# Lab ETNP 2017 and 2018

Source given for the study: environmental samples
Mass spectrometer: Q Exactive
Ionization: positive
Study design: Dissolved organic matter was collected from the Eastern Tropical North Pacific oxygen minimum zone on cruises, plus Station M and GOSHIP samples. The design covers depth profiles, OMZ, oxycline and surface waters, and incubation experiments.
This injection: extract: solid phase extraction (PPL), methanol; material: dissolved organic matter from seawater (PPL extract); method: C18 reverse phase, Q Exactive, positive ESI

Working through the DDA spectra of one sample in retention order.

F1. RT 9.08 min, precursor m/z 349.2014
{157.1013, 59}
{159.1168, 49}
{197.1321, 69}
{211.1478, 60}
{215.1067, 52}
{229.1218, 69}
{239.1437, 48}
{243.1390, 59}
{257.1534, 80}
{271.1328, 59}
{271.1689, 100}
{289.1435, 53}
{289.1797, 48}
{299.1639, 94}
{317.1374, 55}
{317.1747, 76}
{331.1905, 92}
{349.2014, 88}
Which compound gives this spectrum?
The ion is C20H29O5+. Confidence 1.00.
Assigned peaks: 349.2014 C20H29O5+ precursor; 331.1905 C20H27O4+; 317.1747 C19H25O4+; 299.1639 C19H23O3+; 289.1797 C18H25O3+; 289.1435 C17H21O4+; 271.1689 C18H23O2+; 271.1328 C17H19O3+; 257.1534 C17H21O2+; 239.1437 C17H19O+; 229.1218 C15H17O2+; 215.1067 C14H15O2+; 211.1478 C16H19+; 197.1321 C15H17+; 159.1168 C12H15+; 157.1013 C12H13+

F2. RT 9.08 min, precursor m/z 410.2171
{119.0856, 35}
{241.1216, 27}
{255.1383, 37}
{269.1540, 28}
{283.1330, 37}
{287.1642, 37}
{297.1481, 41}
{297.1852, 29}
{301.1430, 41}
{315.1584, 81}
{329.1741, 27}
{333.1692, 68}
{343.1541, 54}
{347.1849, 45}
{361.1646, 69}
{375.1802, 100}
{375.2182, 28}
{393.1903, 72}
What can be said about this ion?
C21H32NO7+; most likely C21H28O7 as [M+NH4]+. No structure assigned. Confidence 0.96.
Assigned peaks: 393.1903 C21H29O7+; 375.1802 C21H27O6+; 361.1646 C20H25O6+; 347.1849 C20H27O5+; 343.1541 C20H23O5+; 333.1692 C19H25O5+; 329.1741 C20H25O4+; 315.1584 C19H23O4+; 301.1430 C18H21O4+; 297.1852 C20H25O2+; 297.1481 C19H21O3+; 287.1642 C18H23O3+; 283.1330 C18H19O3+; 269.1540 C18H21O2+; 119.0856 C9H11+

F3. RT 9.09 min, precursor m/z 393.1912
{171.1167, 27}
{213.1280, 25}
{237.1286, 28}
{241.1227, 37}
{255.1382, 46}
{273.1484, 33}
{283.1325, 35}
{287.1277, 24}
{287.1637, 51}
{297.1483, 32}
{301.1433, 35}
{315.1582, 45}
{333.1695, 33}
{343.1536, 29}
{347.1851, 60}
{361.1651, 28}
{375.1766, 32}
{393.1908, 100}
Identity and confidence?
The ion is C21H29O7+. Confidence 1.00.
Assigned peaks: 393.1908 C21H29O7+ precursor; 361.1651 C20H25O6+; 347.1851 C20H27O5+; 343.1536 C20H23O5+; 333.1695 C19H25O5+; 315.1582 C19H23O4+; 301.1433 C18H21O4+; 297.1483 C19H21O3+; 287.1637 C18H23O3+; 287.1277 C17H19O4+; 283.1325 C18H19O3+; 273.1484 C17H21O3+; 255.1382 C17H19O2+; 241.1227 C16H17O2+; 213.1280 C15H17O+; 171.1167 C13H15+

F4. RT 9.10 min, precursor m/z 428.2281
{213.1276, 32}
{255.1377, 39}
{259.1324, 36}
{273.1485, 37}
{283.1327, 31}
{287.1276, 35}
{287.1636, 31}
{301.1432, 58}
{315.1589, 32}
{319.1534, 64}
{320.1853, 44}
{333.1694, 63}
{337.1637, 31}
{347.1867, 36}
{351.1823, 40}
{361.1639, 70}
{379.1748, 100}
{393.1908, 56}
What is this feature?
The ion is C21H34NO8+. Confidence 1.00.
Assigned peaks: 393.1908 C21H29O7+; 379.1748 C20H27O7+; 361.1639 C20H25O6+; 347.1867 C20H27O5+; 337.1637 C18H25O6+; 333.1694 C19H25O5+; 320.1853 C18H26NO4+; 319.1534 C18H23O5+; 315.1589 C19H23O4+; 301.1432 C18H21O4+; 287.1636 C18H23O3+; 283.1327 C18H19O3+; 213.1276 C15H17O+

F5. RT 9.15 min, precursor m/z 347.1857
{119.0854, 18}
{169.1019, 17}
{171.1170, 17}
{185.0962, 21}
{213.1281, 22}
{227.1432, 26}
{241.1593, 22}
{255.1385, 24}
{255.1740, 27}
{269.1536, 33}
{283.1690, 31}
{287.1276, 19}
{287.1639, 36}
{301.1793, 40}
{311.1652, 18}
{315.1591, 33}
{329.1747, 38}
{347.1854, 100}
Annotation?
The ion is C20H27O5+. Confidence 1.00.
Assigned peaks: 347.1854 C20H27O5+ precursor; 329.1747 C20H25O4+; 315.1591 C19H23O4+; 311.1652 C20H23O3+; 301.1793 C19H25O3+; 287.1639 C18H23O3+; 287.1276 C17H19O4+; 283.1690 C19H23O2+; 269.1536 C18H21O2+; 255.1740 C18H23O+; 255.1385 C17H19O2+; 241.1593 C17H21O+; 227.1432 C16H19O+; 213.1281 C15H17O+; 185.0962 C13H13O+; 171.1170 C13H15+; 169.1019 C13H13+; 119.0854 C9H11+

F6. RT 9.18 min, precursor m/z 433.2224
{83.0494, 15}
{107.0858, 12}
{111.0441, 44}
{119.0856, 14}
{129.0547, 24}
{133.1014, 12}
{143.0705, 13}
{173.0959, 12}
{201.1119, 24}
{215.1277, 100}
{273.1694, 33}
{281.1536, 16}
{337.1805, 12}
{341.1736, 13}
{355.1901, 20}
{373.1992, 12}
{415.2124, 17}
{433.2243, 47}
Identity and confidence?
The ion is C24H33O7+. Confidence 1.00.
Assigned peaks: 433.2243 C24H33O7+ precursor; 415.2124 C24H31O6+; 355.1901 C22H27O4+; 341.1736 C21H25O4+; 337.1805 C22H25O3+; 281.1536 C19H21O2+; 273.1694 C14H25O5+; 215.1277 C11H19O4+; 201.1119 C10H17O4+; 173.0959 C12H13O+; 143.0705 C7H11O3+; 133.1014 C10H13+; 129.0547 C6H9O3+; 119.0856 C9H11+; 111.0441 C6H7O2+; 107.0858 C8H11+; 83.0494 C5H7O+

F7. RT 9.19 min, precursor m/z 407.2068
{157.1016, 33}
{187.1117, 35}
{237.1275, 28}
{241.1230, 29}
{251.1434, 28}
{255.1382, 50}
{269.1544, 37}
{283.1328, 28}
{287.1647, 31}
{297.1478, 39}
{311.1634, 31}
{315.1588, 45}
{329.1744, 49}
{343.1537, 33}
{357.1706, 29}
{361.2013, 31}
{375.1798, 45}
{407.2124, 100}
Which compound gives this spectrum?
Unassigned.

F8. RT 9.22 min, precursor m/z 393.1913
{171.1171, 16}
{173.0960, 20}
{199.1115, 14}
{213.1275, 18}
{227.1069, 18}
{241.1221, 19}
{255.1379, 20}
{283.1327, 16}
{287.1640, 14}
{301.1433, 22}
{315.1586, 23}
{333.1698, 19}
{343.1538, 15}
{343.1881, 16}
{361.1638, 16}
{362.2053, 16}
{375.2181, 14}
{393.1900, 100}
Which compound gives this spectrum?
The ion is C21H29O7+. Confidence 0.91.
Assigned peaks: 393.1900 C21H29O7+ precursor; 361.1638 C20H25O6+; 343.1538 C20H23O5+; 333.1698 C19H25O5+; 315.1586 C19H23O4+; 301.1433 C18H21O4+; 287.1640 C18H23O3+; 283.1327 C18H19O3+; 255.1379 C17H19O2+; 241.1221 C16H17O2+; 227.1069 C15H15O2+; 213.1275 C15H17O+; 199.1115 C14H15O+; 173.0960 C12H13O+; 171.1171 C13H15+

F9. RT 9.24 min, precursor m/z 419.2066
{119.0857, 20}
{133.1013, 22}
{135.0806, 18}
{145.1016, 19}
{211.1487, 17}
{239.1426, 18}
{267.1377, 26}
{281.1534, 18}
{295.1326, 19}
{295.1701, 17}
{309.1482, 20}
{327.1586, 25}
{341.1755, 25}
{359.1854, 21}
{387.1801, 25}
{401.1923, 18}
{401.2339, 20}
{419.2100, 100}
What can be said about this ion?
Unknown.

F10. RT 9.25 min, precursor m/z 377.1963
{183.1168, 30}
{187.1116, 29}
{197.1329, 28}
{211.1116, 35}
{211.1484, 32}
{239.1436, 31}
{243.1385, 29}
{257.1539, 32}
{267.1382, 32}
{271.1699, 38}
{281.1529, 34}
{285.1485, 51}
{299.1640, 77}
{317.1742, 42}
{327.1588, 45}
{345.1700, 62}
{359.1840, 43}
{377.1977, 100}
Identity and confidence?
The ion is C21H29O6+. Confidence 1.00.
Assigned peaks: 377.1977 C21H29O6+ precursor; 359.1840 C21H27O5+; 345.1700 C20H25O5+; 327.1588 C20H23O4+; 317.1742 C19H25O4+; 299.1640 C19H23O3+; 285.1485 C18H21O3+; 281.1529 C19H21O2+; 271.1699 C18H23O2+; 267.1382 C18H19O2+; 257.1539 C17H21O2+; 243.1385 C16H19O2+; 239.1436 C17H19O+; 211.1484 C16H19+; 211.1116 C15H15O+; 197.1329 C15H17+; 187.1116 C13H15O+; 183.1168 C14H15+

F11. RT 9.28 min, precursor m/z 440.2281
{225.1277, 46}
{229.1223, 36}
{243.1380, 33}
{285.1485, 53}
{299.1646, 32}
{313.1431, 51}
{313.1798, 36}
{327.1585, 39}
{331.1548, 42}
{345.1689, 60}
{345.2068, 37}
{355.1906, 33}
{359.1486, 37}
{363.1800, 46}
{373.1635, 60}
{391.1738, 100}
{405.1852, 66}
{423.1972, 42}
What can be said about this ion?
C22H34NO8+; most likely C22H30O8 as [M+NH4]+. No structure assigned. Confidence 0.97.
Assigned peaks: 391.1738 C21H27O7+; 373.1635 C21H25O6+; 363.1800 C20H27O6+; 359.1486 C20H23O6+; 345.2068 C21H29O4+; 345.1689 C20H25O5+; 331.1548 C19H23O5+; 327.1585 C20H23O4+; 313.1798 C20H25O3+; 313.1431 C19H21O4+; 299.1646 C19H23O3+; 243.1380 C16H19O2+; 229.1223 C15H17O2+; 225.1277 C16H17O+

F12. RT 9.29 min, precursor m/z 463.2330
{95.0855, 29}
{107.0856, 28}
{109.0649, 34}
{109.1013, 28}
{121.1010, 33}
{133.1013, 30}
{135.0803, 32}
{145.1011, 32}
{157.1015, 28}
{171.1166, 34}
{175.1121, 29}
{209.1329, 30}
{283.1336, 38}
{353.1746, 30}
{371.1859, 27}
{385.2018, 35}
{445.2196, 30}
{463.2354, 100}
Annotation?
The ion is C25H35O8+. Confidence 0.99.
Assigned peaks: 463.2354 C25H35O8+ precursor; 385.2018 C23H29O5+; 371.1859 C22H27O5+; 353.1746 C22H25O4+; 283.1336 C18H19O3+; 209.1329 C16H17+; 175.1121 C12H15O+; 171.1166 C13H15+; 157.1015 C12H13+; 145.1011 C11H13+; 135.0803 C9H11O+; 133.1013 C10H13+; 121.1010 C9H13+; 109.1013 C8H13+; 109.0649 C7H9O+; 107.0856 C8H11+; 95.0855 C7H11+

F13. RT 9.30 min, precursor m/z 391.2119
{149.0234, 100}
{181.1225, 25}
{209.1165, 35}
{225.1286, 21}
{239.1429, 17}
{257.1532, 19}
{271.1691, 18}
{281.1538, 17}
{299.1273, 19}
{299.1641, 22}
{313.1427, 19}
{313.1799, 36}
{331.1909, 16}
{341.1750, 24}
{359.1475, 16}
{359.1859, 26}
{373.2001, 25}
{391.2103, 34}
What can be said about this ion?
The ion is C22H31O6+. Confidence 1.00.
Assigned peaks: 391.2103 C22H31O6+ precursor; 373.2001 C22H29O5+; 359.1859 C21H27O5+; 341.1750 C21H25O4+; 331.1909 C20H27O4+; 313.1799 C20H25O3+; 313.1427 C19H21O4+; 299.1641 C19H23O3+; 281.1538 C19H21O2+; 271.1691 C18H23O2+; 257.1532 C17H21O2+; 239.1429 C17H19O+; 209.1165 C12H17O3+; 181.1225 C11H17O2+; 149.0234 C8H5O3+

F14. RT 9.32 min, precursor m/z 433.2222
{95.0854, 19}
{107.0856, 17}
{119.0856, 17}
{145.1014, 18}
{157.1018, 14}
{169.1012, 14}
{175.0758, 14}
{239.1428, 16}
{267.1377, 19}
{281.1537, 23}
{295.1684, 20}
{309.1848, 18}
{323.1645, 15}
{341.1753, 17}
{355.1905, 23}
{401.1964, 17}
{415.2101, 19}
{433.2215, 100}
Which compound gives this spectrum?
The ion is C24H33O7+. Confidence 0.99.
Assigned peaks: 433.2215 C24H33O7+ precursor; 415.2101 C24H31O6+; 401.1964 C23H29O6+; 355.1905 C22H27O4+; 341.1753 C21H25O4+; 323.1645 C21H23O3+; 309.1848 C21H25O2+; 295.1684 C20H23O2+; 281.1537 C19H21O2+; 267.1377 C18H19O2+; 239.1428 C17H19O+; 175.0758 C11H11O2+; 169.1012 C13H13+; 157.1018 C12H13+; 145.1014 C11H13+; 119.0856 C9H11+; 107.0856 C8H11+; 95.0854 C7H11+
Structure candidates, most likely first: Eplerenone hydroxy acid, COC(=O)C1CC2=CC(=O)CCC2(C)C23OC2CC2(C)C(CCC2(O)CCC(=O)O)C13 as [M+H]+ (8%); Nigakilactone E, COC1=CC(C)C2CC3OC(=O)CC4C(C)(O)C(OC)C(OC(C)=O)C(C2(C)C1=O)C34C as [M+H-H2O]+ (3%); not listed (89%)

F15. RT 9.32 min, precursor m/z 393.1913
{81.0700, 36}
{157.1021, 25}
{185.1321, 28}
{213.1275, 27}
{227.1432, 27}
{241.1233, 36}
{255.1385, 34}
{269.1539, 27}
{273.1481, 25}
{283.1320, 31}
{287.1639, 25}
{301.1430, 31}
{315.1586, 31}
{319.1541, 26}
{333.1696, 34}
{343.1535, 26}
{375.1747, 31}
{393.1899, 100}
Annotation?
The ion is C21H29O7+. Confidence 1.00.
Assigned peaks: 393.1899 C21H29O7+ precursor; 343.1535 C20H23O5+; 333.1696 C19H25O5+; 319.1541 C18H23O5+; 315.1586 C19H23O4+; 301.1430 C18H21O4+; 287.1639 C18H23O3+; 283.1320 C18H19O3+; 273.1481 C17H21O3+; 269.1539 C18H21O2+; 255.1385 C17H19O2+; 241.1233 C16H17O2+; 227.1432 C16H19O+; 213.1275 C15H17O+; 185.1321 C14H17+; 157.1021 C12H13+; 81.0700 C6H9+

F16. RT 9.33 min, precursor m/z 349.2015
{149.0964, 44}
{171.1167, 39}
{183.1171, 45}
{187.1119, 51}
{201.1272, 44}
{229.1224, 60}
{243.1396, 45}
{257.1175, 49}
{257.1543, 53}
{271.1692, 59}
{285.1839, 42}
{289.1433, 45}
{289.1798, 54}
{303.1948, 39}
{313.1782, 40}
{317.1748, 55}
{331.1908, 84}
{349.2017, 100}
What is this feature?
The ion is C20H29O5+. Confidence 1.00.
Assigned peaks: 349.2017 C20H29O5+ precursor; 331.1908 C20H27O4+; 317.1748 C19H25O4+; 303.1948 C19H27O3+; 289.1798 C18H25O3+; 289.1433 C17H21O4+; 285.1839 C19H25O2+; 271.1692 C18H23O2+; 257.1543 C17H21O2+; 229.1224 C15H17O2+; 201.1272 C14H17O+; 187.1119 C13H15O+; 183.1171 C14H15+; 171.1167 C13H15+; 149.0964 C10H13O+

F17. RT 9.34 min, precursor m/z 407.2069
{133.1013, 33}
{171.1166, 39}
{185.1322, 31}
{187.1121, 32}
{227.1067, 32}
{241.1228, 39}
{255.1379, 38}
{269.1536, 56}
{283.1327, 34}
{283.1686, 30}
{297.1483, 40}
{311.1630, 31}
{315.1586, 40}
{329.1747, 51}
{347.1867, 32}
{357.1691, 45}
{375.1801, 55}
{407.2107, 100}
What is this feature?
No confident match or formula.

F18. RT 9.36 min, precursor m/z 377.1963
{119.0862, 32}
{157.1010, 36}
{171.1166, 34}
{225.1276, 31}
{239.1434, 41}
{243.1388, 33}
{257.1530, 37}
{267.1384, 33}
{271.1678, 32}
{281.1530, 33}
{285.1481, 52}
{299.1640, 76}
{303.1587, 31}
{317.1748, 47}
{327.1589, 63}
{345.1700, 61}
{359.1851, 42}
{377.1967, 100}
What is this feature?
C21H29O6+; most likely C21H28O6 as [M+H]+. No structure assigned. Confidence 0.87.
Assigned peaks: 377.1967 C21H29O6+ precursor; 359.1851 C21H27O5+; 345.1700 C20H25O5+; 327.1589 C20H23O4+; 317.1748 C19H25O4+; 303.1587 C18H23O4+; 299.1640 C19H23O3+; 285.1481 C18H21O3+; 281.1530 C19H21O2+; 267.1384 C18H19O2+; 257.1530 C17H21O2+; 243.1388 C16H19O2+; 239.1434 C17H19O+; 225.1276 C16H17O+; 171.1166 C13H15+; 157.1010 C12H13+; 119.0862 C9H11+

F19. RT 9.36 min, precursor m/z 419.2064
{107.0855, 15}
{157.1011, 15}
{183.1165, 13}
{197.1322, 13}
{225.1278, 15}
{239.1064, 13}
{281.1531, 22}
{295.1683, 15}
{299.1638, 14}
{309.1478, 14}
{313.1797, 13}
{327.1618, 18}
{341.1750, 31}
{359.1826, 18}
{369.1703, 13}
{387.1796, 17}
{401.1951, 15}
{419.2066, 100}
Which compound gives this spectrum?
The ion is C23H31O7+. Confidence 1.00.
Assigned peaks: 419.2066 C23H31O7+ precursor; 401.1951 C23H29O6+; 387.1796 C22H27O6+; 369.1703 C22H25O5+; 341.1750 C21H25O4+; 313.1797 C20H25O3+; 309.1478 C20H21O3+; 299.1638 C19H23O3+; 295.1683 C20H23O2+; 281.1531 C19H21O2+; 239.1064 C16H15O2+; 225.1278 C16H17O+; 197.1322 C15H17+; 183.1165 C14H15+; 157.1011 C12H13+; 107.0855 C8H11+

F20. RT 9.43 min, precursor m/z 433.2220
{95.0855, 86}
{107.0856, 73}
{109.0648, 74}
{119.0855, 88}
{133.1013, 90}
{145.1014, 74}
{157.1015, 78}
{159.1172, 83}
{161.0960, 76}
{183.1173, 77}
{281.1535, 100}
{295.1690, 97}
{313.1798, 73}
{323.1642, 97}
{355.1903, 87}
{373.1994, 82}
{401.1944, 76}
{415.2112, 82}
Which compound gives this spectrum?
No annotation.

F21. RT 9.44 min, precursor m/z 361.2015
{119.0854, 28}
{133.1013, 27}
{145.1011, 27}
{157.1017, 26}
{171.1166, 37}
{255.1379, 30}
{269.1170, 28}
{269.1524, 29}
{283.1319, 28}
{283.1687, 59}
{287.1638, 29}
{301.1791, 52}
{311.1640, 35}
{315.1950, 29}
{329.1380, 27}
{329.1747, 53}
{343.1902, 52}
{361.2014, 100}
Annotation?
The ion is C21H29O5+. Confidence 0.99.
Assigned peaks: 361.2014 C21H29O5+ precursor; 343.1902 C21H27O4+; 329.1747 C20H25O4+; 315.1950 C20H27O3+; 311.1640 C20H23O3+; 301.1791 C19H25O3+; 287.1638 C18H23O3+; 283.1687 C19H23O2+; 283.1319 C18H19O3+; 255.1379 C17H19O2+; 171.1166 C13H15+; 157.1017 C12H13+; 145.1011 C11H13+; 133.1013 C10H13+; 119.0854 C9H11+

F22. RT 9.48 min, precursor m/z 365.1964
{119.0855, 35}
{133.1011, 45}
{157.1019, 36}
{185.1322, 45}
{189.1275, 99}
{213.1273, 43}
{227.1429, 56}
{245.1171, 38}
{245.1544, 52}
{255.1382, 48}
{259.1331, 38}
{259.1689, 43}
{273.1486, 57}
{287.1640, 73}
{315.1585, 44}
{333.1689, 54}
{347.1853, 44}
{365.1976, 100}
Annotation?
C20H29O6+; most likely C20H28O6 as [M+H]+. No structure assigned. Confidence 0.85.
Assigned peaks: 365.1976 C20H29O6+ precursor; 347.1853 C20H27O5+; 333.1689 C19H25O5+; 315.1585 C19H23O4+; 287.1640 C18H23O3+; 273.1486 C17H21O3+; 259.1689 C17H23O2+; 259.1331 C16H19O3+; 255.1382 C17H19O2+; 245.1544 C16H21O2+; 245.1171 C15H17O3+; 227.1429 C16H19O+; 213.1273 C15H17O+; 189.1275 C13H17O+; 185.1322 C14H17+; 157.1019 C12H13+; 133.1011 C10H13+; 119.0855 C9H11+

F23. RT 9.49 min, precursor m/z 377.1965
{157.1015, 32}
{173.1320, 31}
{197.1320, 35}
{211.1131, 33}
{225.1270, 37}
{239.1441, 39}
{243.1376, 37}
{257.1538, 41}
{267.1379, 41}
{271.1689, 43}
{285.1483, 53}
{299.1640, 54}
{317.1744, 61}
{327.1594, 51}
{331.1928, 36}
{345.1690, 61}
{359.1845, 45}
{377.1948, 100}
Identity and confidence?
The ion is C21H29O6+. Confidence 1.00.
Assigned peaks: 377.1948 C21H29O6+ precursor; 359.1845 C21H27O5+; 345.1690 C20H25O5+; 327.1594 C20H23O4+; 317.1744 C19H25O4+; 299.1640 C19H23O3+; 285.1483 C18H21O3+; 271.1689 C18H23O2+; 267.1379 C18H19O2+; 257.1538 C17H21O2+; 243.1376 C16H19O2+; 225.1270 C16H17O+; 197.1320 C15H17+; 173.1320 C13H17+; 157.1015 C12H13+

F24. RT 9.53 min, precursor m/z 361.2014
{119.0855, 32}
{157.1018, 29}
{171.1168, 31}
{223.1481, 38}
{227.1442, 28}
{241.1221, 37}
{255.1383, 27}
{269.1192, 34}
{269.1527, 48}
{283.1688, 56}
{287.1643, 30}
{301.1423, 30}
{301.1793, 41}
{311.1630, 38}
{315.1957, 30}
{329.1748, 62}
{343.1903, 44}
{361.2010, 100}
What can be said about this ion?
The ion is C21H29O5+. Confidence 1.00.
Assigned peaks: 361.2010 C21H29O5+ precursor; 343.1903 C21H27O4+; 329.1748 C20H25O4+; 315.1957 C20H27O3+; 311.1630 C20H23O3+; 301.1793 C19H25O3+; 301.1423 C18H21O4+; 287.1643 C18H23O3+; 283.1688 C19H23O2+; 269.1527 C18H21O2+; 255.1383 C17H19O2+; 241.1221 C16H17O2+; 223.1481 C17H19+; 171.1168 C13H15+; 157.1018 C12H13+; 119.0855 C9H11+

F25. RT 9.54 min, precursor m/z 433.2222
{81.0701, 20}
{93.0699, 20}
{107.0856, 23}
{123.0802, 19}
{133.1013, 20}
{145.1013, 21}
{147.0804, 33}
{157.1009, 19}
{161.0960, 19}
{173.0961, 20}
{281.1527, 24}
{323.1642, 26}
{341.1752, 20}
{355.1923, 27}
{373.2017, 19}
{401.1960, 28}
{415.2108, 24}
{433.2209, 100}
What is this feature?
The ion is C24H33O7+. Confidence 0.99.
Assigned peaks: 433.2209 C24H33O7+ precursor; 415.2108 C24H31O6+; 401.1960 C23H29O6+; 373.2017 C22H29O5+; 341.1752 C21H25O4+; 323.1642 C21H23O3+; 281.1527 C19H21O2+; 173.0961 C12H13O+; 161.0960 C11H13O+; 157.1009 C12H13+; 147.0804 C10H11O+; 145.1013 C11H13+; 133.1013 C10H13+; 123.0802 C8H11O+; 107.0856 C8H11+; 93.0699 C7H9+; 81.0701 C6H9+
Structure candidates, most likely first: Nigakilactone E, COC1=CC(C)C2CC3OC(=O)CC4C(C)(O)C(OC)C(OC(C)=O)C(C2(C)C1=O)C34C as [M+H-H2O]+ (6%); Atranone F, CC(=O)OC1C(C)=CCC2C(C(C)C)=CC(=O)OC2(C)CCC(C)=C2OC(=O)CC21O as [M+H]+ (6%); COC1=CC(C)C2CC3OC(=O)CC4C(C)=C(OC)C(=O)C(C34C)C2(C)C1OC(C)=O as [M+H]+ (3%); Atranone T, CC1=CCC2=C(C(C)C)C(O)C(=O)OC2(C)CCC(C)=C2OC(=O)C3C2C1OC3(C)O as [M+H]+ (3%); not listed (82%)

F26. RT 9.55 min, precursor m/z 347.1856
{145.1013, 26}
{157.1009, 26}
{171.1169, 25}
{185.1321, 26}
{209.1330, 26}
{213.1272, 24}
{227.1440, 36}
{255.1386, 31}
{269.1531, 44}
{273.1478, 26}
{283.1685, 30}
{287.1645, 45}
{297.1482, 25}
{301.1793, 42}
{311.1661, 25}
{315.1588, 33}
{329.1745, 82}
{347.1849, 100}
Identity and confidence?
The ion is C20H27O5+. Confidence 1.00.
Assigned peaks: 347.1849 C20H27O5+ precursor; 329.1745 C20H25O4+; 315.1588 C19H23O4+; 301.1793 C19H25O3+; 297.1482 C19H21O3+; 287.1645 C18H23O3+; 283.1685 C19H23O2+; 273.1478 C17H21O3+; 269.1531 C18H21O2+; 255.1386 C17H19O2+; 227.1440 C16H19O+; 213.1272 C15H17O+; 209.1330 C16H17+; 185.1321 C14H17+; 171.1169 C13H15+; 157.1009 C12H13+; 145.1013 C11H13+

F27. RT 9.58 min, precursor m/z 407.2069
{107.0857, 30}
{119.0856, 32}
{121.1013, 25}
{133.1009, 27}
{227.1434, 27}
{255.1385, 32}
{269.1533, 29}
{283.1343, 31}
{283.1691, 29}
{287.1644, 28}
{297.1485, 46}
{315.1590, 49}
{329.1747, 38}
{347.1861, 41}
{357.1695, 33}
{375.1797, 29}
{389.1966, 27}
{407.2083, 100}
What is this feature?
C22H31O7+; most likely C22H30O7 as [M+H]+. No structure assigned. Confidence 0.83.
Assigned peaks: 407.2083 C22H31O7+ precursor; 389.1966 C22H29O6+; 375.1797 C21H27O6+; 357.1695 C21H25O5+; 347.1861 C20H27O5+; 329.1747 C20H25O4+; 315.1590 C19H23O4+; 297.1485 C19H21O3+; 287.1644 C18H23O3+; 283.1691 C19H23O2+; 269.1533 C18H21O2+; 255.1385 C17H19O2+; 227.1434 C16H19O+; 133.1009 C10H13+; 121.1013 C9H13+; 119.0856 C9H11+; 107.0857 C8H11+

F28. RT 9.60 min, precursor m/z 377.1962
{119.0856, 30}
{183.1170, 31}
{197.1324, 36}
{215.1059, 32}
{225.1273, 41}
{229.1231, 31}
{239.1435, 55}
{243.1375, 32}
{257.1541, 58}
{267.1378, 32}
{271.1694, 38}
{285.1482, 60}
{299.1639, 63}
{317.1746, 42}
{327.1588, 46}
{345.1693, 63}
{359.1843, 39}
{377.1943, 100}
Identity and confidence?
The ion is C21H29O6+. Confidence 1.00.
Assigned peaks: 377.1943 C21H29O6+ precursor; 359.1843 C21H27O5+; 345.1693 C20H25O5+; 327.1588 C20H23O4+; 317.1746 C19H25O4+; 299.1639 C19H23O3+; 285.1482 C18H21O3+; 271.1694 C18H23O2+; 267.1378 C18H19O2+; 257.1541 C17H21O2+; 243.1375 C16H19O2+; 239.1435 C17H19O+; 229.1231 C15H17O2+; 225.1273 C16H17O+; 215.1059 C14H15O2+; 197.1324 C15H17+; 183.1170 C14H15+; 119.0856 C9H11+

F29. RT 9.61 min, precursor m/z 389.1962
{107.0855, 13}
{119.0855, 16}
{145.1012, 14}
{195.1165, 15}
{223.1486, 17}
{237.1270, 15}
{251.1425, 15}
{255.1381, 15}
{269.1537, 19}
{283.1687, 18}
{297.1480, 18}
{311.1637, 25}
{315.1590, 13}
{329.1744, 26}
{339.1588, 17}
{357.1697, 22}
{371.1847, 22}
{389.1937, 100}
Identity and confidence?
The ion is C22H29O6+. Confidence 1.00.
Assigned peaks: 389.1937 C22H29O6+ precursor; 371.1847 C22H27O5+; 357.1697 C21H25O5+; 339.1588 C21H23O4+; 329.1744 C20H25O4+; 315.1590 C19H23O4+; 311.1637 C20H23O3+; 297.1480 C19H21O3+; 283.1687 C19H23O2+; 269.1537 C18H21O2+; 255.1381 C17H19O2+; 251.1425 C18H19O+; 237.1270 C17H17O+; 223.1486 C17H19+; 195.1165 C15H15+; 145.1012 C11H13+; 119.0855 C9H11+; 107.0855 C8H11+
